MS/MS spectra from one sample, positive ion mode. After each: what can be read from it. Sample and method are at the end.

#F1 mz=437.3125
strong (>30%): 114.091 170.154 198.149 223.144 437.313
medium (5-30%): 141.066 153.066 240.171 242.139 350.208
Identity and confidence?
Ion C23H41N4O4+, likely [M+H]+ of C23H40N4O4; structure open. RT = 6.5 min.
Peaks:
  114.091: C6H12NO+
  141.066: C6H9N2O2+
  153.066: C7H9N2O2+
  170.154: C10H20NO+
  198.149: C11H20NO2+
  223.144: C12H19N2O2+
  240.171: C12H22N3O2+
  242.139: C12H20NO4+
  350.208: C18H28N3O4+ (C5H13N lost)
  437.313: C23H41N4O4+ precursor

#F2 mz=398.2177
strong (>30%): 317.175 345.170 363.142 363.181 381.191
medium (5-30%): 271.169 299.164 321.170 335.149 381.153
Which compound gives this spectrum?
Ion C20H32NO7+, likely [M+NH4]+ of C20H28O7; structure open. RT = 6.6 min.
Peaks:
  271.169: C18H23O2+
  299.164: C19H23O3+ (CH9NO4 lost)
  317.175: C19H25O4+ (CH7NO3 lost)
  321.170: C18H25O5+ (C2H7NO2 lost)
  335.149: C18H23O6+ (C2H9NO lost)
  345.170: C20H25O5+ (2 H2O + NH3 lost)
  363.181: C20H27O6+ (H2O + NH3 lost)
  381.191: C20H29O7+ (NH3 lost)

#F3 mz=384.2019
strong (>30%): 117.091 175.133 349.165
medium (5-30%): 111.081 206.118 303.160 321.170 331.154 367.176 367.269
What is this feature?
The ion is C19H30NO7+. RT = 6.5 min.
Peaks:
  111.081: C7H11O+
  117.091: C6H13O2+
  175.133: C9H19O3+
  206.118: C12H16NO2+
  303.160: C18H23O4+ (CH7NO3 lost)
  321.170: C18H25O5+ (CH5NO2 lost)
  331.154: C19H23O5+ (2 H2O + NH3 lost)
  349.165: C19H25O6+ (H2O + NH3 lost)
  367.176: C19H27O7+ (NH3 lost)

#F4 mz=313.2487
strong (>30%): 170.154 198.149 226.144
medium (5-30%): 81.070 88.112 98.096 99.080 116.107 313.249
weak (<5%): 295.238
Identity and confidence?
Ion C17H33N2O3+, likely [M+H]+ of C17H32N2O3; structure open. RT = 6.5 min.
Peaks:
  81.070: C6H9+
  88.112: C5H14N+
  98.096: C6H12N+
  99.080: C6H11O+
  116.107: C6H14NO+
  170.154: C10H20NO+
  198.149: C11H20NO2+
  226.144: C12H20NO3+ (C5H13N lost)
  295.238: C17H31N2O2+ (H2O lost)
  313.249: C17H33N2O3+ precursor
Candidates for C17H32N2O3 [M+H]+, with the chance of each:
  CCCCCNC(=O)CCCCC(=O)NCCCCCC=O (in silico) (11%)
  other (89%)

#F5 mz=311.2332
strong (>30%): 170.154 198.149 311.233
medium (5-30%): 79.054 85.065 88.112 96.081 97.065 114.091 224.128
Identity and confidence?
The ion is C17H31N2O3+. RT = 6.7 min.
Peaks:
  79.054: C6H7+
  85.065: C5H9O+
  88.112: C5H14N+
  96.081: C6H10N+
  97.065: C6H9O+
  114.091: C6H12NO+
  170.154: C10H20NO+
  198.149: C11H20NO2+
  224.128: C12H18NO3+ (C5H13N lost)
  311.233: C17H31N2O3+ precursor

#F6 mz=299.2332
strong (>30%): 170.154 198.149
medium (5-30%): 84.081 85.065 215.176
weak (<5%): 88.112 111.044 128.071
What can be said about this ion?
Ion C16H31N2O3+, likely [M+H]+ of C16H30N2O3; structure open. RT = 6.5 min.
Peaks:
  84.081: C5H10N+
  85.065: C5H9O+
  128.071: C6H10NO2+
  170.154: C10H20NO+
  198.149: C11H20NO2+
  215.176: C11H23N2O2+ (C5H8O lost)

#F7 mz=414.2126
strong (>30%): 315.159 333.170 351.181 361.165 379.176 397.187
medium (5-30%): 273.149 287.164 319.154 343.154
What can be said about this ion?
Ion C20H32NO8+, likely [M+NH4]+ of C20H28O8; structure open. RT = 6.6 min.
Peaks:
  273.149: C17H21O3+
  287.164: C18H23O3+
  315.159: C19H23O4+ (CH9NO4 lost)
  319.154: C18H23O5+ (C2H9NO3 lost)
  333.170: C19H25O5+ (CH7NO3 lost)
  343.154: C20H23O5+ (H9NO3 lost)
  351.181: C19H27O6+ (CH5NO2 lost)
  361.165: C20H25O6+ (2 H2O + NH3 lost)
  379.176: C20H27O7+ (H2O + NH3 lost)
  397.187: C20H29O8+ (NH3 lost)

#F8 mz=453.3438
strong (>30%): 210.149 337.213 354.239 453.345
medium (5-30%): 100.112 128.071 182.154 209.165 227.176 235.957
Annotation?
Ion C24H45N4O4+, likely [M+H]+ of C24H44N4O4; structure open. RT = 6.6 min.
Peaks:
  100.112: C6H14N+
  128.071: C6H10NO2+
  182.154: C11H20NO+
  209.165: C12H21N2O+
  210.149: C12H20NO2+
  227.176: C12H23N2O2+
  337.213: C18H29N2O4+
  354.239: C18H32N3O4+ (C6H13N lost)
  453.345: C24H45N4O4+ precursor
Candidates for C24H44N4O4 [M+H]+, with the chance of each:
  O=C1CCCCC(=O)NCCCCCCNC(=O)CCCCC(=O)NCCCCCCN1 (16%)
  other (84%)

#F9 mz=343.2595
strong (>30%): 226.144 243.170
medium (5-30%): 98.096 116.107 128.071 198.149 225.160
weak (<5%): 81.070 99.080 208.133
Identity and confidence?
Best ion formula, uncertain: C18H35N2O4+. RT = 6.4 min.
Peaks:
  98.096: C6H12N+
  116.107: C6H14NO+
  128.071: C6H10NO2+
  198.149: C11H20NO2+
  225.160: C12H21N2O2+
  226.144: C12H20NO3+
  243.170: C12H23N2O3+

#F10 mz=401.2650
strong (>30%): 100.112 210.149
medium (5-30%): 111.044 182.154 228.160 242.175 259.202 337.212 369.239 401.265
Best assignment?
Ion C20H37N2O6+, likely [M+H]+ of C20H36N2O6; structure open. Class: Fatty Acyls. RT = 6.4 min.
Peaks:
  100.112: C6H14N+
  111.044: C6H7O2+
  182.154: C11H20NO+
  210.149: C12H20NO2+
  228.160: C12H22NO3+
  242.175: C13H24NO3+
  259.202: C13H27N2O3+
  337.212: C18H29N2O4+ (C2H8O2 lost)
  369.239: C19H33N2O5+ (CH4O lost)
  401.265: C20H37N2O6+ precursor
Candidates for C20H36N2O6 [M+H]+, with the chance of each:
  COC(=O)CCCCC(=O)NCCCCCCNC(=O)CCCCC(=O)OC (24%)
  O=C(O)CCCCCC(=O)NCCCCCCNC(=O)CCCCCC(=O)O (3%)
  other (73%)

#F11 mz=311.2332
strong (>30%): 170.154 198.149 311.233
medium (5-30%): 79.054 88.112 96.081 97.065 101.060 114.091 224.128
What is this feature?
The ion is C17H31N2O3+. RT = 6.6 min.
Peaks:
  79.054: C6H7+
  88.112: C5H14N+
  96.081: C6H10N+
  97.065: C6H9O+
  101.060: C5H9O2+
  114.091: C6H12NO+
  170.154: C10H20NO+
  198.149: C11H20NO2+
  224.128: C12H18NO3+ (C5H13N lost)
  311.233: C17H31N2O3+ precursor

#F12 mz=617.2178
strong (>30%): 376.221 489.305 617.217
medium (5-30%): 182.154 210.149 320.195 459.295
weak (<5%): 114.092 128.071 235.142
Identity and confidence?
Unknown. RT = 6.5 min

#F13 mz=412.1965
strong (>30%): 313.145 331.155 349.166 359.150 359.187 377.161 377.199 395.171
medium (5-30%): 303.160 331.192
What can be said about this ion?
Ion C20H30NO8+, likely [M+NH4]+ of C20H26O8; structure open. RT = 6.5 min.
Peaks:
  331.155: C19H23O5+ (CH7NO3 lost)
  359.150: C20H23O6+ (2 H2O + NH3 lost)
  377.161: C20H25O7+ (H2O + NH3 lost)
  395.171: C20H27O8+ (NH3 lost)

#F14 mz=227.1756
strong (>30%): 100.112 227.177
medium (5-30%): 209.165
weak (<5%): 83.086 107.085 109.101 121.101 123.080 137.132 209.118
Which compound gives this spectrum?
The ion is C12H23N2O2+. RT = 6.5 min.
Peaks:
  83.086: C6H11+
  100.112: C6H14N+
  121.101: C9H13+
  123.080: C8H11O+
  209.165: C12H21N2O+ (H2O lost)
  227.177: C12H23N2O2+ precursor

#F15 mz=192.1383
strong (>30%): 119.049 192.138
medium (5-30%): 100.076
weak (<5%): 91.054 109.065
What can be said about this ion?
The ion is C12H18NO+. RT = 6.5 min.
Peaks:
  100.076: C5H10NO+ (C7H8 lost)
  119.049: C8H7O+ (C4H11N lost)
  192.138: C12H18NO+ precursor

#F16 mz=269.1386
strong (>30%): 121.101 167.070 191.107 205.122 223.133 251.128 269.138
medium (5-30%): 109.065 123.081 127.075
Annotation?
The ion is C14H21O5+. RT = 6.4 min.
Peaks:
  109.065: C7H9O+
  121.101: C9H13+
  123.081: C8H11O+
  127.075: C7H11O2+
  167.070: C9H11O3+
  191.107: C12H15O2+ (C2H6O3 lost)
  205.122: C13H17O2+ (CH2O2 + H2O lost)
  223.133: C13H19O3+ (CH2O2 lost)
  251.128: C14H19O4+ (H2O lost)
  269.138: C14H21O5+ precursor

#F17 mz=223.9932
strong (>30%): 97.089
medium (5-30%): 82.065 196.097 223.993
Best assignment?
Unknown. RT = 6.6 min

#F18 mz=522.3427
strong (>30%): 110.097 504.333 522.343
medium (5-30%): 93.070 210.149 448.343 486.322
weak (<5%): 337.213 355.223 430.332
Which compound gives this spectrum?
The ion is C29H48NO7+. RT = 6.6 min.
Peaks:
  93.070: C7H9+
  110.097: C7H12N+
  210.149: C12H20NO2+
  430.332: C27H44NO3+ (C2H4O4 lost)
  448.343: C27H46NO4+ (C2H2O3 lost)
  486.322: C29H44NO5+ (2 H2O lost)
  504.333: C29H46NO6+ (H2O lost)
  522.343: C29H48NO7+ precursor

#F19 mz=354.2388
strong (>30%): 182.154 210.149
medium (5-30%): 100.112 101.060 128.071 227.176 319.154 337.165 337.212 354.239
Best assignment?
The ion is C18H32N3O4+. RT = 6.4 min.
Peaks:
  100.112: C6H14N+
  101.060: C5H9O2+
  128.071: C6H10NO2+
  182.154: C11H20NO+
  210.149: C12H20NO2+
  227.176: C12H23N2O2+
  337.212: C18H29N2O4+ (NH3 lost)
  354.239: C18H32N3O4+ precursor

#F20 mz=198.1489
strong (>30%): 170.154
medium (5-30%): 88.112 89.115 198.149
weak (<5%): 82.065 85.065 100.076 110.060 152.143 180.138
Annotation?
The ion is C11H20NO2+. May be an in-source fragment. RT = 6.4 min.
Peaks:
  85.065: C5H9O+
  88.112: C5H14N+
  152.143: C10H18N+ (CH2O2 lost)
  170.154: C10H20NO+ (CO lost)
  198.149: C11H20NO2+ precursor

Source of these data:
Source given for the study: environmental samples
Mass spectrometer: Q Exactive
Study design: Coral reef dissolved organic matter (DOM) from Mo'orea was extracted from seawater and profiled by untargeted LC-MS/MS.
Method: Q Exactive LC-MS/MS, PPL extract
Setting: coral reef, Mo'orea
Material: seawater DOM (PPL extract)
Project: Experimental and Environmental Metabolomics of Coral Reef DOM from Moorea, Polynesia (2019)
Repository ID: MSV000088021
